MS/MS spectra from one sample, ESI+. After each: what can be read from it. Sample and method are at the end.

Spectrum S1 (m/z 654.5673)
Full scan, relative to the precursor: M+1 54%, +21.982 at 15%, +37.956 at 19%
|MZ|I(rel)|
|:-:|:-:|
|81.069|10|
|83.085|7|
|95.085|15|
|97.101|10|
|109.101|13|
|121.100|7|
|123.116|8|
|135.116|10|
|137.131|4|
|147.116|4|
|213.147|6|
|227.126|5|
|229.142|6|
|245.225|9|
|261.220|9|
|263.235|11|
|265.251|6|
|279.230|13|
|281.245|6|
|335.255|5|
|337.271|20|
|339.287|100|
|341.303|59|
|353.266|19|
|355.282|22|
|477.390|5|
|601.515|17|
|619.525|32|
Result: C39H76NO6+; most likely C39H72O6 as [M+NH4]+. No structure assigned. Likely class: Glycerolipids. RT 684 s. Collision energy 27.
Peak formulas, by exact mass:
  81.069 C6H9+
  83.085 C6H11+
  95.085 C7H11+
  97.101 C7H13+
  109.101 C8H13+
  121.100 C9H13+
  123.116 C9H15+
  135.116 C10H15+
  137.131 C10H17+
  147.116 C11H15+
  213.147 C12H21O3+
  227.126 C12H19O4+
  229.142 C12H21O4+
  245.225 C18H29+
  261.220 C18H29O+
  263.235 C18H31O+
  265.251 C18H33O+
  279.230 C18H31O2+
  281.245 C18H33O2+
  335.255 C21H35O3+
  337.271 C21H37O3+
  339.287 C21H39O3+
  341.303 C21H41O3+
  353.266 C21H37O4+
  355.282 C21H39O4+
  601.515 C39H69O4+ (2 H2O + NH3 lost)
  619.525 C39H71O5+ (H2O + NH3 lost)

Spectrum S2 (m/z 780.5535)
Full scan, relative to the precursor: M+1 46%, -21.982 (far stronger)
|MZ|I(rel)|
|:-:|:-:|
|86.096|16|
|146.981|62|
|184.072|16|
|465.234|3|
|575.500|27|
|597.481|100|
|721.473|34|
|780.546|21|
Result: C42H80NNaO8P+; most likely C42H80NO8P as [M+Na]+. No structure assigned. Likely class: Glycerophospholipids. RT 684 s. Collision energy 27.
Peak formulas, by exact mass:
  86.096 C5H12N+
  146.981 C2H5NaO4P+
  721.473 C39H71NaO8P+ (C3H9N lost)
  780.546 precursor

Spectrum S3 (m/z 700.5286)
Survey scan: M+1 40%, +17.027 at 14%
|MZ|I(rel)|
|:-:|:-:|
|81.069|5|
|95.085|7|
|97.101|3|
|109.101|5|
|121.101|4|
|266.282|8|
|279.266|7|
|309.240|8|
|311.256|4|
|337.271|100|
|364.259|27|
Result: [M+H]+ of PE O-34:3, C39H74NO7P; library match, given at the level the spectrum supports. (ether phosphatidylethanolamine). RT 685 s. Collision energy 27.
Peak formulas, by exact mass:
  95.085 C7H11+
  97.101 C7H13+
  109.101 C8H13+
  121.101 C9H13+
  266.282 C18H36N+
  337.271 C21H37O3+

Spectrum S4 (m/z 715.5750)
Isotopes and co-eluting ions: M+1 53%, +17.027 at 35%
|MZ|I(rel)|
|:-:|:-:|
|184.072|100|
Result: SM 35:2;O2, C40H79N2O6P, [M+H]+; sphingomyelin by its class-specific fragments. RT 685 s. Collision energy 27.
Peak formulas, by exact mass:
  184.072 C5H15NO4P+

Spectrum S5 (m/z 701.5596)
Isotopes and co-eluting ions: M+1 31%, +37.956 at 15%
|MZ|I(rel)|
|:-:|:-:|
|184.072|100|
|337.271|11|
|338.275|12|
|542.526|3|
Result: Fragments are those of a sphingomyelin. Mass fits SM 34:2;O2, C39H77N2O6P, as [M+H]+. RT 685 s. Collision energy 27.
Peak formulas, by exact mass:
  184.072 C5H15NO4P+
  337.271 C21H37O3+

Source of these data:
Species: Helicoverpa armigera
MS platform: Thermo Fusion Tribrid Orbitrap
Sample: treatment: artificial diet with rCanPI-7 protease inhibitor; time: late response (48 h); method: positive mode; material: whole larvae; medium: artificial diet; sample source: Late
Project: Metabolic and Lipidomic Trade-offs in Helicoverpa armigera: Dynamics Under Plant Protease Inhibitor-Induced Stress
